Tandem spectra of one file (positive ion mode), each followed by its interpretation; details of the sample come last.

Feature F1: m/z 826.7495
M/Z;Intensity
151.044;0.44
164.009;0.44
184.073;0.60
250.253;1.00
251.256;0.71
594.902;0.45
No annotation. Elutes at 18.2 min. CE 30.

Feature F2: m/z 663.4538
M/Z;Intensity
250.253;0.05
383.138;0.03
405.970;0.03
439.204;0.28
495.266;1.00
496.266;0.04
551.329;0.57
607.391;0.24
Level 2: Tris(2,4-di-tert-butylphenyl)phosphate | C42H63O4P | [M+H]+ | CC(C)(C)c1ccc(OP(=O)(Oc2ccc(C(C)(C)C)cc2C(C)(C)C)Oc2ccc(C(C)(C)C)cc2C(C)(C)C)c(C(C)(C)C)c1 Isomers are not excluded. Elutes at 18.4 min. CE 30.
Peak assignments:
  607.391 C38H56O4P+
  551.329 C34H48O4P+
  495.266 C30H40O4P+

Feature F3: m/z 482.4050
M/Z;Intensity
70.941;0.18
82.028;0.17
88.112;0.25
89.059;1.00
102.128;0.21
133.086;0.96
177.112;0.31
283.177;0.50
Composition C25H56NO7+; not identified further. Likely class: Organooxygen compounds. (p = 0.98). Elutes at 18.4 min. CE 30.

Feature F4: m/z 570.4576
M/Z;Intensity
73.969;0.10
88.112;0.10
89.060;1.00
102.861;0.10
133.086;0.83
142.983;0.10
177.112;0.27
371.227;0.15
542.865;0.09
Ion C29H64NO9+, likely [M+NH4]+ of C29H60O9; structure open. Likely class: Organooxygen compounds. (p = 0.93). Elutes at 18.4 min. CE 30.
Structure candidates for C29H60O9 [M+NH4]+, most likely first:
  26% CCCCCCCCCCCC(C)OCCOCCOCCOCCOCCOCCOCCOCCO
  14% CCCCCCCCCCCCCOCCOCCOCCOCCOCCOCCOCCOCCO
  4% CCCCCCCCCCC(CC)OCCOCCOCCOCCOCCOCCOCCOCCO (in silico)
  3% CCCCCCC(CCCCCC)OCCOCCOCCOCCOCCOCCOCCOCCO (in silico)
  53% none of these
Peak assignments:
  371.227 C16H35O9+
  177.112 C8H17O4+
  133.086 C6H13O3+
  89.060 C4H9O2+

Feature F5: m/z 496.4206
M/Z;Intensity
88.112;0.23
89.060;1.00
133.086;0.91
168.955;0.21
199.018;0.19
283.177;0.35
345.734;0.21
Composition C26H58NO7+; not identified further. (p = 0.92). Elutes at 18.4 min. CE 30.

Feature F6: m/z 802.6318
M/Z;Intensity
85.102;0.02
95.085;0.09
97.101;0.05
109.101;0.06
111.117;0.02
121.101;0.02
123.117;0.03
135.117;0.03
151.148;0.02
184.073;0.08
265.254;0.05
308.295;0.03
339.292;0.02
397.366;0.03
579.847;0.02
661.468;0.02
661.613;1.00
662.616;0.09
Composition C45H89NO8P+; not identified further. Likely class: Glycerophospholipids. (p = 1.00). Elutes at 18.2 min. CE 30.
Peak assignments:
  661.613 C43H81O4+
  184.073 C5H15NO4P+
  109.101 C8H13+
  97.101 C7H13+
  95.085 C7H11+

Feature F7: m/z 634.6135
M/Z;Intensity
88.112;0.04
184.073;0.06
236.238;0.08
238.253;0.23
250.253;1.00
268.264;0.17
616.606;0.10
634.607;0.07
Ion C41H80NO3+, likely [M+H]+ of C41H79NO3; structure open. Likely class: Sphingolipids. (p = 0.98). Elutes at 18.4 min. CE 30.
Peak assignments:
  634.607 precursor
  250.253 C17H32N+
  238.253 C16H32N+
  88.112 C5H14N+

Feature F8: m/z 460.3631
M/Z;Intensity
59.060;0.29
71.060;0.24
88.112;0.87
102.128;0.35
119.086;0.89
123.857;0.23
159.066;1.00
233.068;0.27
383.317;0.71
Composition C25H50NO6+; not identified further. (p = 0.96). Elutes at 18.4 min. CE 30.
Peak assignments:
  159.066 C7H11O4+
  119.086 C9H11+

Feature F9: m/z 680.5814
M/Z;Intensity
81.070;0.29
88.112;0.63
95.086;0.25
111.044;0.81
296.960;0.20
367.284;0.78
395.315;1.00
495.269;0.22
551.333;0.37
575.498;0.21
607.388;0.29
Composition C41H78NO6+; not identified further. (p = 0.97). Elutes at 18.2 min. CE 30.
Peak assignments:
  395.315 C24H43O4+
  367.284 C22H39O4+
  111.044 C6H7O2+
  95.086 C7H11+
  81.070 C6H9+

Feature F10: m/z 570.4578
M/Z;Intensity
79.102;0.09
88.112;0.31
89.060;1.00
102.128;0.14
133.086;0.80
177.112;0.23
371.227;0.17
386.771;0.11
Composition C29H64NO9+; not identified further. Likely class: Organooxygen compounds. (p = 0.97). Elutes at 18.3 min. CE 30.
Peak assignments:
  371.227 C16H35O9+
  177.112 C8H17O4+
  133.086 C6H13O3+
  89.060 C4H9O2+

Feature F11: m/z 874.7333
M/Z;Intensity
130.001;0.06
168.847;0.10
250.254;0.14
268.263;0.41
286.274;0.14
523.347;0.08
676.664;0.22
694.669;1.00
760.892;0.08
Ion C50H100NO10+, likely [M+H]+ of C50H99NO10; structure open. (p = 0.95). Elutes at 18.3 min. CE 30.
Peak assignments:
  694.669 C44H88NO4+
  523.347 C26H51O10+
  286.274 C17H36NO2+
  268.263 C17H34NO+

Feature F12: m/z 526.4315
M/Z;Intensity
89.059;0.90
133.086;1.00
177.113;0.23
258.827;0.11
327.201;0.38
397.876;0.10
Ion C27H60NO8+, likely [M+NH4]+ of C27H56O8; structure open. (p = 0.98). Elutes at 18.3 min. CE 30.
Structure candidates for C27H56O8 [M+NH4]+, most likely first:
  19% CCCCCCCCCCCCCOCCOCCOCCOCCOCCOCCOCCO
  10% CCCCCCCCCCCC(C)OCCOCCOCCOCCOCCOCCOCCO (in silico)
  71% none of these
Peak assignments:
  327.201 C14H31O8+

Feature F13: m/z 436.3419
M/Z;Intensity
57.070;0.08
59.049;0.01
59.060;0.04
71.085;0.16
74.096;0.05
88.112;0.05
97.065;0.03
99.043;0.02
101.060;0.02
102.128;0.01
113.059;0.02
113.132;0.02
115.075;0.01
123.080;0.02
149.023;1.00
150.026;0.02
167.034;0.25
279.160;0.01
Ion C26H46NO4+, likely [M+NH4]+ of C26H42O4; structure open. Likely class: Benzene and substituted derivatives. (p = 0.97). Elutes at 18.4 min. CE 30.
Peak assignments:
  167.034 C8H7O4+
  149.023 C8H5O3+
  71.085 C5H11+
  57.070 C4H9+

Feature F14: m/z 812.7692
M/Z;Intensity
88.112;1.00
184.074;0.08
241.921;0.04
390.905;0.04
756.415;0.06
No annotation. Elutes at 18.3 min. CE 30.

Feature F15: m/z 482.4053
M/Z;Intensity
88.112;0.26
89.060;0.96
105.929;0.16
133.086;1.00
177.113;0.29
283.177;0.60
Composition C25H56NO7+; not identified further. (p = 0.98). Elutes at 18.3 min. CE 30.

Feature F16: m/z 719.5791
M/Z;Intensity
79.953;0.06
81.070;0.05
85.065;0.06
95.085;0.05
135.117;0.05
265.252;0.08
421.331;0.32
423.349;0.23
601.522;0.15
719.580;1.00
Ion C42H80NaO7+, likely [M+Na]+ of C42H80O7; structure open. This ion alone may not settle the call. (p = 0.91). Elutes at 18.4 min. CE 30.
Peak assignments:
  719.580 precursor
  421.331 C26H45O4+
  265.252 C18H33O+
  135.117 C10H15+
  95.085 C7H11+
  85.065 C5H9O+
  81.070 C6H9+

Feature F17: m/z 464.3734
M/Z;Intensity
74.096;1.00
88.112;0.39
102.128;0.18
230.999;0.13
Composition C28H50NO4+; not identified further. (p = 0.98). Elutes at 18.3 min. CE 30.
Peak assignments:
  102.128 C6H16N+
  88.112 C5H14N+
  74.096 C4H12N+

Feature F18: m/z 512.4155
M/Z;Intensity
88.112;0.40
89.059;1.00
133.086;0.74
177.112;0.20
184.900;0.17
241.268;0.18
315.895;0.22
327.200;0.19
Composition C26H58NO8+; not identified further. Likely class: Organooxygen compounds. (p = 0.99). Elutes at 18.4 min. CE 30.
Peak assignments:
  177.112 C8H17O4+
  133.086 C6H13O3+
  89.059 C4H9O2+

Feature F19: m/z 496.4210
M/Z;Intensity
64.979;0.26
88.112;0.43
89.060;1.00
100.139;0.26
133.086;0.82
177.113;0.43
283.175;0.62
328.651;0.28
Composition C26H58NO7+; not identified further. (p = 0.92). Elutes at 18.3 min. CE 30.
Peak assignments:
  283.175 C12H27O7+

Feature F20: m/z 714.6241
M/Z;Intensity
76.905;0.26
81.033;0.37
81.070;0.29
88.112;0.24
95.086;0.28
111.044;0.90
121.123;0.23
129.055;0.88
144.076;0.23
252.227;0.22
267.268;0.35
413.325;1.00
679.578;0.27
Composition C42H84NO7+; not identified further. (p = 0.99). Elutes at 18.4 min. CE 30.
Peak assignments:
  413.325 C24H45O5+
  267.268 C18H35O+
  129.055 C6H9O3+
  111.044 C6H7O2+
  95.086 C7H11+
  81.070 C6H9+
  81.033 C5H5O+

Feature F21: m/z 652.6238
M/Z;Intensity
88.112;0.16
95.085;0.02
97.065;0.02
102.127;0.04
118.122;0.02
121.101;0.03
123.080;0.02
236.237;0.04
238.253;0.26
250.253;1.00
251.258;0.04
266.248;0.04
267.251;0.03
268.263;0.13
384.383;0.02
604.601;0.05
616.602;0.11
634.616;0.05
Ion C41H82NO4+, likely [M+H]+ of C41H81NO4; structure open. Likely class: Sphingolipids. (p = 0.97). Elutes at 18.4 min. CE 30.
Peak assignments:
  616.602 C41H78NO2+
  604.601 C40H78NO2+
  268.263 C17H34NO+
  250.253 C17H32N+
  238.253 C16H32N+
  236.237 C16H30N+
  102.127 C6H16N+
  88.112 C5H14N+

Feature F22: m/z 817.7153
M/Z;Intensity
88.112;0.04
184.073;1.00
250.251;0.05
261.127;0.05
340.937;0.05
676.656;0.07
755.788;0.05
Level 3: SM 42:0;O2 | C47H97N2O6P | [M+H]+. Elutes at 18.4 min. CE 30.
Peak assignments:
  184.073 C5H15NO4P+

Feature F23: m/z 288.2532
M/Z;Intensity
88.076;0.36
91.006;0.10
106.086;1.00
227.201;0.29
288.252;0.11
[M+H]+ of C16H33NO3: Lauryl diethanolamide, CCCCCCCCCCCC(=O)N(CCO)CCO, or an isomer much like it. (p = 0.99). Elutes at 18.4 min. CE 30.
Structure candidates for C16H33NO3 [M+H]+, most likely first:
  16% Lauryl diethanolamide, CCCCCCCCCCCC(=O)N(CCO)CCO
  84% none of these
Peak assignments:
  288.252 precursor
  106.086 C4H12NO2+
  88.076 C4H10NO+

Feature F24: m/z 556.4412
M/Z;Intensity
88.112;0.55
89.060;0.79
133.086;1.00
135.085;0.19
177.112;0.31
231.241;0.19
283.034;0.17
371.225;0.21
Composition C28H62NO9+; not identified further. Likely class: Organooxygen compounds. (p = 1.00). Elutes at 18.3 min. CE 30.
Peak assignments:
  177.112 C8H17O4+
  133.086 C6H13O3+
  89.060 C4H9O2+

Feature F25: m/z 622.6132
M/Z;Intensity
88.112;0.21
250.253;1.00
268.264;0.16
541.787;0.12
Ion C40H80NO3+, likely [M+H]+ of C40H79NO3; structure open. Likely class: Sphingolipids. (p = 0.98). Elutes at 18.4 min. CE 30.
Peak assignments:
  250.253 C17H32N+
  88.112 C5H14N+

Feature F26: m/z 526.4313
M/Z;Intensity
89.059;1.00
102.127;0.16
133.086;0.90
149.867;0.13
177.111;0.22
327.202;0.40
Ion C27H60NO8+, likely [M+NH4]+ of C27H56O8; structure open. Likely class: Organooxygen compounds. (p = 0.97). Elutes at 18.4 min. CE 30.
Structure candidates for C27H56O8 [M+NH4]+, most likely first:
  19% CCCCCCCCCCCCCOCCOCCOCCOCCOCCOCCOCCO
  10% CCCCCCCCCCCC(C)OCCOCCOCCOCCOCCOCCOCCO (in silico)
  71% none of these

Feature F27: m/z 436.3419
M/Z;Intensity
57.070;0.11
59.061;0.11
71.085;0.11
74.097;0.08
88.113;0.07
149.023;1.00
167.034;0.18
Ion C26H46NO4+, likely [M+NH4]+ of C26H42O4; structure open. (p = 0.96). Elutes at 18.3 min. CE 30.
Peak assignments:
  167.034 C8H7O4+
  149.023 C8H5O3+
  71.085 C5H11+
  57.070 C4H9+

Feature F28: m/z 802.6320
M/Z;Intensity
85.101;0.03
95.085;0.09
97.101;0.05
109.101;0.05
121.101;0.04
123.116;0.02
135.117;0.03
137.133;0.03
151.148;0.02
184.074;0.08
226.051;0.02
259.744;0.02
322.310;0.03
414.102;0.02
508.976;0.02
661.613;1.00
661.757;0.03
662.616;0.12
Composition C45H89NO8P+; not identified further. Likely class: Glycerophospholipids. (p = 1.00). Elutes at 18.4 min. CE 30.
Peak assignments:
  661.613 C43H81O4+
  184.074 C5H15NO4P+
  109.101 C8H13+
  97.101 C7H13+
  95.085 C7H11+

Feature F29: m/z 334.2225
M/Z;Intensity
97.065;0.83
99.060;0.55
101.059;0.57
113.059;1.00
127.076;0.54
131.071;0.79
Composition C16H32NO6+; not identified further. (p = 0.95). Elutes at 18.3 min. CE 30.
Peak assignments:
  131.071 C6H11O3+
  127.076 C7H11O2+
  113.059 C6H9O2+
  101.059 C5H9O2+
  97.065 C6H9O+

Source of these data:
Organism: Caenorhabditis elegans
Acquired on: Thermo Orbitrap ID-X Tribrid
This injection: method: positive mode lipidomics, C18; time: day 1 adult; material: whole worms (day 1 adults); genotype: osm-8(dr170) ptr-23(dr180) double mutant; medium: NGM plates with OP50, 51 mM NaCl; sample source: C.Elegans tissue
Project: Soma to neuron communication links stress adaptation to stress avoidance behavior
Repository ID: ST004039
